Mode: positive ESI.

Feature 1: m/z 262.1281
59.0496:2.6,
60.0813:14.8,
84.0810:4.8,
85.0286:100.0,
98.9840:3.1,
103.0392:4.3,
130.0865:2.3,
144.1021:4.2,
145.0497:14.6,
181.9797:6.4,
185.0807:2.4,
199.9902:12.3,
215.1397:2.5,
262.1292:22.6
[M+H]+ of CAR 4:1;O2, C11H19NO6 (rule-based lipid annotation). RT 0.3 min.
Annotated peaks: 262.1292 C11H20NO6+ (precursor); 145.0497 C6H9O4+ (C5H11NO2 lost); 144.1021 C7H14NO2+ (C4H6O4 lost); 103.0392 C4H7O3+ (C7H13NO3 lost); 85.0286 C4H5O2+ (C7H15NO4 lost); 84.0810 C5H10N+ (C6H10O6 lost); 60.0813 C3H10N+

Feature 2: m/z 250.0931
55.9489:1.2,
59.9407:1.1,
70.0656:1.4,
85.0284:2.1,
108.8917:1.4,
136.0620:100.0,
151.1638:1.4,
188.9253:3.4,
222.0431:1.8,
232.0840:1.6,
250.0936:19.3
The ion is C10H12N5O3+. Confidence 1.00. RT 0.4 min.
Annotated peaks: 250.0936 C10H12N5O3+ (precursor); 136.0620 C5H6N5+ (C5H6O3 lost)
Structure candidates, most likely first: Adenosine, Nc1ncnc2c1ncn2C1OC(CO)C(O)C1O as [M+H-H2O]+ (0.30); Nc1ncnc2c1ncn2C1OC(CO)=CC1O as [M+H]+ (0.07); 5-(6-aminopurin-9-yl)-3-hydroxyoxolane-2-carbaldehyde, Nc1ncnc2c1ncn2C1CC(O)C(C=O)O1 as [M+H]+ (0.05); none of these (0.58)

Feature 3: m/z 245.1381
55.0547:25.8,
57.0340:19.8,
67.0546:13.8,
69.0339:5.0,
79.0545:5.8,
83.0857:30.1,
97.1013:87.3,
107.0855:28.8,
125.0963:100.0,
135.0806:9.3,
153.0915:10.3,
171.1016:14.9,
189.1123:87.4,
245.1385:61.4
The ion is C12H21O5+. Confidence 1.00. RT 2.9 min.
Annotated peaks: 245.1385 C12H21O5+ (precursor); 189.1123 C9H17O4+ (C3H4O lost); 171.1016 C9H15O3+ (C3H6O2 lost); 153.0915 C9H13O2+ (C3H8O3 lost); 135.0806 C9H11O+ (C3H10O4 lost); 125.0963 C8H13O+ (C4H8O4 lost); 107.0855 C8H11+ (C4H10O5 lost); 97.1013 C7H13+ (C5H8O5 lost); 83.0857 C6H11+ (C6H10O5 lost); 79.0545 C6H7+ (C6H14O5 lost); 69.0339 C4H5O+ (C8H16O4 lost); 67.0546 C5H7+ (C7H14O5 lost); 57.0340 C3H5O+ (C9H16O4 lost); 55.0547 C4H7+ (C8H14O5 lost)

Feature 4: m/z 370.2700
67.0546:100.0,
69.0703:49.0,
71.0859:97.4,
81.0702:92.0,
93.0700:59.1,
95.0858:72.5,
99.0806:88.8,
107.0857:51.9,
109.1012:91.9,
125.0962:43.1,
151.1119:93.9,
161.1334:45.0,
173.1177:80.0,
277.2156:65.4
C19H36N3O4+ fits the precursor and fragments; [M+H]+ of C19H35N3O4. Structure not assigned. RT 5.1 min.
Annotated peaks: 173.1177 C9H17O3+ (C10H19N3O lost); 161.1334 C12H17+; 151.1119 C10H15O+; 125.0962 C8H13O+; 109.1012 C8H13+; 107.0857 C8H11+; 99.0806 C6H11O+; 95.0858 C7H11+; 93.0700 C7H9+; 81.0702 C6H9+; 71.0859 C5H11+; 69.0703 C5H9+; 67.0546 C5H7+

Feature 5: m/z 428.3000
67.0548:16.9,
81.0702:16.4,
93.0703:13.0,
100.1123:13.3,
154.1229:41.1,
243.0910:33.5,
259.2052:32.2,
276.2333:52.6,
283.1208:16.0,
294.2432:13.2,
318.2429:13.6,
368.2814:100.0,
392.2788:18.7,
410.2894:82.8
Best ion formula, uncertain: C23H42NO6+. Confidence 0.54. RT 5.1 min.
Annotated peaks: 410.2894 C23H40NO5+ (H2O lost); 392.2788 C23H38NO4+ (2 H2O lost); 368.2814 C21H38NO4+ (C2H4O2 lost); 318.2429 C20H32NO2+ (C3H10O4 lost); 294.2432 C18H32NO2+ (C5H10O4 lost); 276.2333 C18H30NO+ (C5H12O5 lost); 154.1229 C9H16NO+; 100.1123 C6H14N+; 93.0703 C7H9+; 81.0702 C6H9+; 67.0548 C5H7+

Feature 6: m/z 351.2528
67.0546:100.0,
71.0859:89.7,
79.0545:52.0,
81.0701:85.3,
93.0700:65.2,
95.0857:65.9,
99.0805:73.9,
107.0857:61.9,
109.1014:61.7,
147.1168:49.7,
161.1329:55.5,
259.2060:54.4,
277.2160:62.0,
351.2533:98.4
The ion is C21H35O4+. Confidence 1.00. RT 5.4 min.
Annotated peaks: 351.2533 C21H35O4+ (precursor); 277.2160 C18H29O2+ (C3H6O2 lost); 259.2060 C18H27O+ (C3H8O3 lost); 161.1329 C12H17+ (C9H18O4 lost); 147.1168 C11H15+; 109.1014 C8H13+; 107.0857 C8H11+; 99.0805 C6H11O+; 95.0857 C7H11+; 93.0700 C7H9+; 81.0701 C6H9+; 79.0545 C6H7+; 71.0859 C5H11+; 67.0546 C5H7+

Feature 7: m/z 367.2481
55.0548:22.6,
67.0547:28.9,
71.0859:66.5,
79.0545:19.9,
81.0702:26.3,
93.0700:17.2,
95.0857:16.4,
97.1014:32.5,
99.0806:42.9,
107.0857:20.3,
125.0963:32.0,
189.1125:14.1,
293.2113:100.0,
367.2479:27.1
The ion is C21H35O5+. Confidence 0.96. RT 5.5 min.
Annotated peaks: 367.2479 C21H35O5+ (precursor); 293.2113 C18H29O3+ (C3H6O2 lost); 189.1125 C9H17O4+ (C12H18O lost); 125.0963 C8H13O+; 107.0857 C8H11+; 99.0806 C6H11O+; 97.1014 C7H13+; 95.0857 C7H11+; 93.0700 C7H9+; 81.0702 C6H9+; 79.0545 C6H7+; 71.0859 C5H11+; 67.0547 C5H7+; 55.0548 C4H7+

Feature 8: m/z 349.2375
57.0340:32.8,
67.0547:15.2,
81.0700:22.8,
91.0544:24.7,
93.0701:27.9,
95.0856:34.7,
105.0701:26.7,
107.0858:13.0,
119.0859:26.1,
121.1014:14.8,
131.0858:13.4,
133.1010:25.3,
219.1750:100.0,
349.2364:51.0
The ion is C21H33O4+. Confidence 0.98. RT 5.6 min.
Annotated peaks: 349.2364 C21H33O4+ (precursor); 219.1750 C15H23O+ (C6H10O3 lost); 133.1010 C10H13+; 131.0858 C10H11+; 121.1014 C9H13+; 119.0859 C9H11+; 107.0858 C8H11+; 105.0701 C8H9+; 95.0856 C7H11+; 93.0701 C7H9+; 91.0544 C7H7+; 81.0700 C6H9+; 67.0547 C5H7+; 57.0340 C3H5O+

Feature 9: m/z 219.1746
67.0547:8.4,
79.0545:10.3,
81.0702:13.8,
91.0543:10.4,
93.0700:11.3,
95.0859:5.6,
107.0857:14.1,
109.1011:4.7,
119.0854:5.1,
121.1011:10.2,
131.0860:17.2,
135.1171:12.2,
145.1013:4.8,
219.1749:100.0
The ion is C15H23O+. Confidence 1.00. RT 6.1 min.
Annotated peaks: 219.1749 C15H23O+ (precursor); 145.1013 C11H13+ (C4H10O lost); 135.1171 C10H15+ (C5H8O lost); 131.0860 C10H11+ (C5H12O lost); 121.1011 C9H13+ (C6H10O lost); 119.0854 C9H11+ (C6H12O lost); 109.1011 C8H13+ (C7H10O lost); 107.0857 C8H11+ (C7H12O lost); 95.0859 C7H11+ (C8H12O lost); 93.0700 C7H9+ (C8H14O lost); 91.0543 C7H7+ (C8H16O lost); 81.0702 C6H9+ (C9H14O lost); 79.0545 C6H7+ (C9H16O lost); 67.0547 C5H7+ (C10H16O lost)

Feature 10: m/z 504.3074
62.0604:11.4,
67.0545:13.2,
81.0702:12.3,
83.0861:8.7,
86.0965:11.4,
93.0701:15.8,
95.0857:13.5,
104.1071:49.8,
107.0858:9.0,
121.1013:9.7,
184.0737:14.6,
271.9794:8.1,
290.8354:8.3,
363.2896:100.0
The ion is C25H47NO7P+. Confidence 0.99. RT 6.1 min.
Annotated peaks: 363.2896 C23H39O3+ (C2H8NO4P lost); 184.0737 C5H15NO4P+; 121.1013 C9H13+; 107.0858 C8H11+; 104.1071 C5H14NO+; 95.0857 C7H11+; 93.0701 C7H9+; 86.0965 C5H12N+; 83.0861 C6H11+; 81.0702 C6H9+; 67.0545 C5H7+; 62.0604 C2H8NO+

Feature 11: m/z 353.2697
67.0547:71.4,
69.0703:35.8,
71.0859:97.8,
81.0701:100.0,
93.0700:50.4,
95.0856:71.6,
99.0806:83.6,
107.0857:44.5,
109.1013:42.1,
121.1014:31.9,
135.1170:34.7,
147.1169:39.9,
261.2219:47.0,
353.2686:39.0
The ion is C21H37O4+. Confidence 1.00. RT 6.2 min.
Annotated peaks: 353.2686 C21H37O4+ (precursor); 261.2219 C18H29O+ (C3H8O3 lost); 147.1169 C11H15+; 135.1170 C10H15+; 121.1014 C9H13+; 109.1013 C8H13+; 107.0857 C8H11+; 99.0806 C6H11O+; 95.0856 C7H11+; 93.0700 C7H9+; 81.0701 C6H9+; 71.0859 C5H11+; 69.0703 C5H9+; 67.0547 C5H7+

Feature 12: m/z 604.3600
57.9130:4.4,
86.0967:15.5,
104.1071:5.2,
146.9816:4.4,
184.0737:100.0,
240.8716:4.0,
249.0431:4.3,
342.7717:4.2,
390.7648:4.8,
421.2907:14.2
The ion is C30H55NO9P+. Class: Glycerophospholipids. Confidence 0.93. RT 6.3 min.
Annotated peaks: 184.0737 C5H15NO4P+; 104.1071 C5H14NO+; 86.0967 C5H12N+

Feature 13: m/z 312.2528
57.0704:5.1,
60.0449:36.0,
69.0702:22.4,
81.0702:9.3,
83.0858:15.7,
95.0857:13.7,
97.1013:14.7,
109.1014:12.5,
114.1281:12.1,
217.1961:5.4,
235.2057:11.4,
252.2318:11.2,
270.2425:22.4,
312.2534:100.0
The ion is C18H34NO3+. Confidence 0.99. RT 6.4 min.
Annotated peaks: 312.2534 C18H34NO3+ (precursor); 270.2425 C16H32NO2+ (C2H2O lost); 252.2318 C16H30NO+ (C2H4O2 lost); 235.2057 C16H27O+ (C2H7NO2 lost); 217.1961 C16H25+ (C2H9NO3 lost); 114.1281 C7H16N+ (C11H18O3 lost); 109.1014 C8H13+; 97.1013 C7H13+; 95.0857 C7H11+; 83.0858 C6H11+; 81.0702 C6H9+; 69.0702 C5H9+; 60.0449 C2H6NO+; 57.0704 C4H9+

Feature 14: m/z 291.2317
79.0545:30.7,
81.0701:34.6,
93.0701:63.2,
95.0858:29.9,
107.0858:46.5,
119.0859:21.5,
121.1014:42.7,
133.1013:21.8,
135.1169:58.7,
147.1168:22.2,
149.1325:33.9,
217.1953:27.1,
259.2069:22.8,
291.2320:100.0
The ion is C19H31O2+. Class: Fatty Acyls. Confidence 1.00. RT 6.4 min.
Annotated peaks: 291.2320 C19H31O2+ (precursor); 259.2069 C18H27O+ (CH4O lost); 217.1953 C16H25+ (C3H6O2 lost); 149.1325 C11H17+ (C8H14O2 lost); 147.1168 C11H15+ (C8H16O2 lost); 135.1169 C10H15+ (C9H16O2 lost); 133.1013 C10H13+ (C9H18O2 lost); 121.1014 C9H13+ (C10H18O2 lost); 119.0859 C9H11+ (C10H20O2 lost); 107.0858 C8H11+ (C11H20O2 lost); 95.0858 C7H11+ (C12H20O2 lost); 93.0701 C7H9+ (C12H22O2 lost); 81.0701 C6H9+; 79.0545 C6H7+

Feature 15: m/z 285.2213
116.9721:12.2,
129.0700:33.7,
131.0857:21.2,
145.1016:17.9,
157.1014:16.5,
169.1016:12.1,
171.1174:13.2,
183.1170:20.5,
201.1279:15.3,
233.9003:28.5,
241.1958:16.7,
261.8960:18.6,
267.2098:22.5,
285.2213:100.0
The ion is C20H29O+. Confidence 1.00. RT 6.5 min.
Annotated peaks: 285.2213 C20H29O+ (precursor); 267.2098 C20H27+ (H2O lost); 241.1958 C18H25+ (C2H4O lost); 201.1279 C14H17O+ (C6H12 lost); 183.1170 C14H15+ (C6H14O lost); 171.1174 C13H15+ (C7H14O lost); 169.1016 C13H13+ (C7H16O lost); 157.1014 C12H13+ (C8H16O lost); 145.1016 C11H13+ (C9H16O lost); 131.0857 C10H11+ (C10H18O lost); 129.0700 C10H9+ (C10H20O lost)

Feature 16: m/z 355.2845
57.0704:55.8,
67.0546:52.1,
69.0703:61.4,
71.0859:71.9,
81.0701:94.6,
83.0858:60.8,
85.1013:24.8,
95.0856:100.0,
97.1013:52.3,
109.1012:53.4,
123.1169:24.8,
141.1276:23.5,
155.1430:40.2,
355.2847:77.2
The ion is C21H39O4+. Confidence 1.00. RT 6.6 min.
Annotated peaks: 355.2847 C21H39O4+ (precursor); 155.1430 C10H19O+; 141.1276 C9H17O+; 123.1169 C9H15+; 109.1012 C8H13+; 97.1013 C7H13+; 95.0856 C7H11+; 85.1013 C6H13+; 83.0858 C6H11+; 81.0701 C6H9+; 71.0859 C5H11+; 69.0703 C5H9+; 67.0546 C5H7+; 57.0704 C4H9+

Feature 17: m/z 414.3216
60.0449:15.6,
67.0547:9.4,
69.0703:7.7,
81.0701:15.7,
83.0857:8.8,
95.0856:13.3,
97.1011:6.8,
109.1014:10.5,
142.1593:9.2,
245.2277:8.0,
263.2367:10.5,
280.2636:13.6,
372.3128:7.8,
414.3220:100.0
The ion is C23H44NO5+. Confidence 0.99. RT 6.6 min.
Annotated peaks: 414.3220 C23H44NO5+ (precursor); 372.3128 C21H42NO4+ (C2H2O lost); 280.2636 C18H34NO+ (C5H10O4 lost); 263.2367 C18H31O+ (C5H13NO4 lost); 142.1593 C9H20N+; 109.1014 C8H13+; 97.1011 C7H13+; 95.0856 C7H11+; 83.0857 C6H11+; 81.0701 C6H9+; 69.0703 C5H9+; 67.0547 C5H7+; 60.0449 C2H6NO+

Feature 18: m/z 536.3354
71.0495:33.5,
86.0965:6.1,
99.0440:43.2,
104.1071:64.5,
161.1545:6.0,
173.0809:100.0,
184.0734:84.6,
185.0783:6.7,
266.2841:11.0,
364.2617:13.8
The ion is C26H51NO8P+. Confidence 0.98. RT 6.6 min.
Annotated peaks: 364.2617 C18H39NO4P+ (C8H12O4 lost); 266.2841 C18H36N+; 184.0734 C5H15NO4P+; 173.0809 C8H13O4+; 161.1545 C9H21O2+; 104.1071 C5H14NO+; 99.0440 C5H7O2+; 86.0965 C5H12N+; 71.0495 C4H7O+

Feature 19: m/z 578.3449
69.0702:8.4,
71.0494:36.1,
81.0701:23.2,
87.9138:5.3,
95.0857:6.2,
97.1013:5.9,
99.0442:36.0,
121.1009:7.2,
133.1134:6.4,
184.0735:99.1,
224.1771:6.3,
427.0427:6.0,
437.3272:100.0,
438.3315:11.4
The ion is C28H53NO9P+. Class: Glycerophospholipids. Confidence 0.96. RT 6.7 min.
Annotated peaks: 437.3272 C26H45O5+ (C2H8NO4P lost); 184.0735 C5H15NO4P+; 121.1009 C9H13+; 99.0442 C5H7O2+; 97.1013 C7H13+; 95.0857 C7H11+; 81.0701 C6H9+; 71.0494 C4H7O+; 69.0702 C5H9+

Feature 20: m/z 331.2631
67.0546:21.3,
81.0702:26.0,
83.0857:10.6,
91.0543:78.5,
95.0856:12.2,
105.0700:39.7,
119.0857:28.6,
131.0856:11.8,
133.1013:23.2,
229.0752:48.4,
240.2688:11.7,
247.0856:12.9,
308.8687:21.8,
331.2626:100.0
The ion is C22H35O2+. Confidence 1.00. RT 6.7 min.
Annotated peaks: 331.2626 C22H35O2+ (precursor); 133.1013 C10H13+ (C12H22O2 lost); 131.0856 C10H11+; 119.0857 C9H11+; 105.0700 C8H9+; 95.0856 C7H11+; 91.0543 C7H7+; 83.0857 C6H11+; 81.0702 C6H9+; 67.0546 C5H7+

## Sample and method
Source: Mus musculus
Mass spectrometer: Q Exactive
Sample metadata: extract: methanol-water (1:1); method: reverse phase C18, positive ESI, Q Exactive; material: esophagus
Dataset: ABX 3D Mouse Plates 1-16
MassIVE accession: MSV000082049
